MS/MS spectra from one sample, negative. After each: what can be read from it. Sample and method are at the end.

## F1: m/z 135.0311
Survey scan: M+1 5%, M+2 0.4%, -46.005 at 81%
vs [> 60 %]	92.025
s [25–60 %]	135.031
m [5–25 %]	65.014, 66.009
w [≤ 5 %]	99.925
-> The ion is C5H3N4O-. Estimated probability 1.00. Elutes at 156 s. CE 35.
Peak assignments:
65.014: C3HN2- (C2H2N2O lost)
92.025: C4H2N3- (HNCO lost)
135.031: precursor

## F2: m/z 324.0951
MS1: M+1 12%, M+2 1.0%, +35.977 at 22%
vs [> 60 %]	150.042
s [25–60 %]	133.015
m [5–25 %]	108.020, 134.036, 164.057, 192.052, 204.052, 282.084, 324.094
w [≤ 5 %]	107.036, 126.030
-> The ion is C12H14N5O6-. Estimated probability 1.00. Elutes at 156 s. CE 35.
Peak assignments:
107.036: C4H3N4-
108.020: C4H2N3O-
134.036: C6H4N3O-
150.042: C5H4N5O-
164.057: C6H6N5O-
192.052: C7H6N5O2-
204.052: C8H6N5O2-
282.084: C10H12N5O5- (C2H2O lost)
324.094: precursor

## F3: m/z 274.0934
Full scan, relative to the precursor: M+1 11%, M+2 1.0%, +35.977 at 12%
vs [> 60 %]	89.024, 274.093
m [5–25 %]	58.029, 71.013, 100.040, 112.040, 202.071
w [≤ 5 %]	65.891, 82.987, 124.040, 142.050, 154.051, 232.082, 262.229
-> Likely formula C11H17NO7 ([M-H]-, ion C11H16NO7-). Estimated probability 0.98. Elutes at 156 s. CE 35.
Candidates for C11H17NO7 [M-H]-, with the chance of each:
CC(O)=NC1C2OCC(O2)C(O)C1OC(C)C(=O)O (0.43)
CC(=O)NC1C2COC(O2)C(O)C1OC(C)C(=O)O (0.06)
other (0.51)
Peak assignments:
58.029: C2H4NO-
71.013: C3H3O2-
89.024: C3H5O3-
100.040: C4H6NO2-
112.040: C5H6NO2-
124.040: C6H6NO2-
142.050: C6H8NO3-
154.051: C7H8NO3-
202.071: C8H12NO5- (C3H4O2 lost)
232.082: C9H14NO6- (C2H2O lost)
274.093: precursor

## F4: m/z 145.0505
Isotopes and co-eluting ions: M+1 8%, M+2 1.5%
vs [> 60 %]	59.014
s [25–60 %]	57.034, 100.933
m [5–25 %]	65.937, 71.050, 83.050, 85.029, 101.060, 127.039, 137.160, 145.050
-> The ion is C6H9O4-. Estimated probability 0.98. Elutes at 157 s. CE 35.
Peak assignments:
57.034: C3H5O- (C3H4O3 lost)
59.014: C2H3O2- (C4H6O2 lost)
71.050: C4H7O- (C2H2O3 lost)
83.050: C5H7O- (CH2O3 lost)
85.029: C4H5O2- (C2H4O2 lost)
101.060: C5H9O2- (CO2 lost)
127.039: C6H7O3- (H2O lost)
145.050: precursor

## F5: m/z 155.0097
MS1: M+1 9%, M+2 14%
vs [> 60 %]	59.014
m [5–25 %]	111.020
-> Likely formula C5H4N2O4 ([M-H]-, ion C5H3N2O4-). Estimated probability 0.89. Elutes at 157 s. CE 35.
Candidates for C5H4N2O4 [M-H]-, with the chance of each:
Orotic acid, O=C(O)c1cc(O)nc(O)n1 (0.15)
other (0.85)
Peak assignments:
59.014: C2H3O2- (C3N2O2 lost)
111.020: C4H3N2O2- (CO2 lost)

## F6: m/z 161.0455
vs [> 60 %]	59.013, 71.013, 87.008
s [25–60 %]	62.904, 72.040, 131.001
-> The ion is C6H9O5-. Estimated probability 0.99. Elutes at 159 s. CE 35.
Peak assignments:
59.013: C2H3O2-
71.013: C3H3O2- (C3H6O3 lost)
87.008: C3H3O3- (C3H6O2 lost)

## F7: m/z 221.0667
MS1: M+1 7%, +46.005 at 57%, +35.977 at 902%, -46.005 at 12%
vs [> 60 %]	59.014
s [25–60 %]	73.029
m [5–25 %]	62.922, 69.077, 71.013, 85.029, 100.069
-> The ion is C8H13O7-. Estimated probability 1.00. Elutes at 159 s. CE 35.
Peak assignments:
59.014: C2H3O2-
71.013: C3H3O2-
73.029: C3H5O2-
85.029: C4H5O2-

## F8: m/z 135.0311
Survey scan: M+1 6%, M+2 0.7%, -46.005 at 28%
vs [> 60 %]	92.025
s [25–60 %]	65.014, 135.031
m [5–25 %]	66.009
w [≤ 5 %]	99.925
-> The ion is C5H3N4O-. Estimated probability 1.00. Elutes at 161 s. CE 35.
Peak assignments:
65.014: C3HN2- (C2H2N2O lost)
92.025: C4H2N3- (HNCO lost)
135.031: precursor

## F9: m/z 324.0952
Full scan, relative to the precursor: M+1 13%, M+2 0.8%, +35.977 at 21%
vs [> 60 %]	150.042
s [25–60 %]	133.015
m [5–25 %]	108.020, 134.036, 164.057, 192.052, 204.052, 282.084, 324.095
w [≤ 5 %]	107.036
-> The ion is C12H14N5O6-. Estimated probability 1.00. Elutes at 161 s. CE 35.
Peak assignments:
108.020: C4H2N3O-
134.036: C6H4N3O-
150.042: C5H4N5O-
164.057: C6H6N5O-
192.052: C7H6N5O2-
204.052: C8H6N5O2-
282.084: C10H12N5O5- (C2H2O lost)
324.095: precursor

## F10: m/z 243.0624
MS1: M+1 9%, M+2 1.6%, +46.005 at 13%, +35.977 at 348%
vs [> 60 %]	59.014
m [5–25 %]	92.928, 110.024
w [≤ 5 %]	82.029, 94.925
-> The ion is C9H11N2O6-. Estimated probability 1.00. Elutes at 162 s. CE 35.
Peak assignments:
59.014: C2H3O2-
110.024: C5H4NO2-

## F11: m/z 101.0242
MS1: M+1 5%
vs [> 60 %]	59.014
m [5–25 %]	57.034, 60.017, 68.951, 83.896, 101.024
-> The ion is C4H5O3-. Estimated probability 0.97. Elutes at 164 s. CE 35.
Peak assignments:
57.034: C3H5O- (CO2 lost)
59.014: C2H3O2- (C2H2O lost)
101.024: precursor

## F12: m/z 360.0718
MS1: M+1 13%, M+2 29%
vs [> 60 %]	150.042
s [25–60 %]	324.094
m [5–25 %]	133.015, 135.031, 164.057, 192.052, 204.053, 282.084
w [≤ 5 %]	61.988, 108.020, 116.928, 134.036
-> Likely formula C12H15N5O6 ([M+Cl]-, ion C12H15ClN5O6-). Estimated probability 0.98. Elutes at 165 s. CE 35.
Candidates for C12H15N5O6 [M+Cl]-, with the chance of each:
CC(=O)OCC1OC(n2cnc3c(=O)[nH]c(N)nc32)C(O)C1O (0.18)
CC(=O)Nc1nc2c(ncn2C2OC(CO)C(O)C2O)c(=O)[nH]1 (0.06)
other (0.76)
Peak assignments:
108.020: C4H2N3O-
135.031: C5H3N4O-
150.042: C5H4N5O-
164.057: C6H6N5O-
192.052: C7H6N5O2-
204.053: C8H6N5O2-
282.084: C10H12N5O5- (C2H3ClO lost)
324.094: C12H14N5O6- (HCl lost)

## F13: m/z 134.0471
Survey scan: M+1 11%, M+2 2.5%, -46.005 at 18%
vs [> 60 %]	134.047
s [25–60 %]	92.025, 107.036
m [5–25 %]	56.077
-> The ion is C5H4N5-. Estimated probability 1.00. Elutes at 166 s. CE 35.
Peak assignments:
92.025: C4H2N3- (CH2N2 lost)
107.036: C4H3N4- (HCN lost)
134.047: precursor

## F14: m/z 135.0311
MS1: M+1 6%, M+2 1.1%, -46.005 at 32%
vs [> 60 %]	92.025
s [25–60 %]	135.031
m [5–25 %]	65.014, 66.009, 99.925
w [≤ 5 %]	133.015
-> The ion is C5H3N4O-. Estimated probability 1.00. Elutes at 166 s. CE 35.
Peak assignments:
65.014: C3HN2- (C2H2N2O lost)
92.025: C4H2N3- (HNCO lost)
135.031: precursor

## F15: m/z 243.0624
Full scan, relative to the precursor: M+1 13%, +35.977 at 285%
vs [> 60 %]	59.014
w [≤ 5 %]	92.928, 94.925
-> Likely formula C9H12N2O6 ([M-H]-, ion C9H11N2O6-). Estimated probability 0.97. Elutes at 167 s. CE 35.
Candidates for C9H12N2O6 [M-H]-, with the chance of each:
Pseudouridine, O=c1[nH]cc(C2OC(CO)C(O)C2O)c(=O)[nH]1 (0.35)
O=c1cc(C2OC(CO)C(O)C2O)[nH]c(=O)[nH]1 (0.04)
other (0.61)
Peak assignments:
59.014: C2H3O2-

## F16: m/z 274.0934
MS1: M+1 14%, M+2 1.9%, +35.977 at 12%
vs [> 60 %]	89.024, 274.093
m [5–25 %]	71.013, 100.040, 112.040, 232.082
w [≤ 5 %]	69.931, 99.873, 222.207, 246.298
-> The ion is C11H16NO7-. Estimated probability 1.00. Elutes at 168 s. CE 35.
Peak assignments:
71.013: C3H3O2-
89.024: C3H5O3-
100.040: C4H6NO2-
112.040: C5H6NO2-
232.082: C9H14NO6- (C2H2O lost)
274.093: precursor

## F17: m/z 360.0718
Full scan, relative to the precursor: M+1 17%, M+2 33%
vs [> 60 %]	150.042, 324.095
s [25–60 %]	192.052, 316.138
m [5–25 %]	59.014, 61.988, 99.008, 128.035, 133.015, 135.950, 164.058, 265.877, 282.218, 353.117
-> The ion is C12H15ClN5O6-. Class: Purine nucleosides. Estimated probability 0.98. Elutes at 171 s. CE 35.
Peak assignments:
59.014: C2H3O2-
99.008: C4H3O3-
128.035: C5H6NO3-
150.042: C5H4N5O-
164.058: C6H6N5O-
192.052: C7H6N5O2-
324.095: C12H14N5O6- (HCl lost)

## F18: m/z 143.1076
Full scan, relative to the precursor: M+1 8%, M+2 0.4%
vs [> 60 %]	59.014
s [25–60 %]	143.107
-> The ion is C8H15O2-. Estimated probability 0.99. Elutes at 172 s. CE 35.
Peak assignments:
59.014: C2H3O2- (C6H12 lost)
143.107: precursor

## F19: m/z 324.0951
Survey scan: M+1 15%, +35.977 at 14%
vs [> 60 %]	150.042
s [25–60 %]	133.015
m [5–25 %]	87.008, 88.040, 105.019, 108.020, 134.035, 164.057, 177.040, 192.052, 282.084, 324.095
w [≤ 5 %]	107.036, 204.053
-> The ion is C12H14N5O6-. Class: Purine nucleosides. Estimated probability 1.00. Elutes at 172 s. CE 35.
Peak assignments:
87.008: C3H3O3-
88.040: C3H6NO2-
105.019: C3H5O4-
107.036: C4H3N4-
108.020: C4H2N3O-
134.035: C6H4N3O-
150.042: C5H4N5O-
164.057: C6H6N5O-
177.040: C6H9O6-
192.052: C7H6N5O2-
204.053: C8H6N5O2-
282.084: C10H12N5O5- (C2H2O lost)
324.095: precursor

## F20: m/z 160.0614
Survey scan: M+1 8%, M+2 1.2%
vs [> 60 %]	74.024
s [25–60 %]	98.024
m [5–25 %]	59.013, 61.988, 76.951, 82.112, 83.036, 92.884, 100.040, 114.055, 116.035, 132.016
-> The ion is C6H10NO4-. Class: Carboxylic acids and derivatives. Estimated probability 1.00. Elutes at 174 s. CE 35.
Peak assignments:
59.013: C2H3O2-
74.024: C2H4NO2- (C4H6O2 lost)
98.024: C4H4NO2- (C2H6O2 lost)
100.040: C4H6NO2- (C2H4O2 lost)
114.055: C5H8NO2- (CH2O2 lost)
116.035: C4H6NO3- (C2H4O lost)

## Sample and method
Organism: Vibrio cholerae
Mass spectrometer: Thermo Fusion Orbitrap
Study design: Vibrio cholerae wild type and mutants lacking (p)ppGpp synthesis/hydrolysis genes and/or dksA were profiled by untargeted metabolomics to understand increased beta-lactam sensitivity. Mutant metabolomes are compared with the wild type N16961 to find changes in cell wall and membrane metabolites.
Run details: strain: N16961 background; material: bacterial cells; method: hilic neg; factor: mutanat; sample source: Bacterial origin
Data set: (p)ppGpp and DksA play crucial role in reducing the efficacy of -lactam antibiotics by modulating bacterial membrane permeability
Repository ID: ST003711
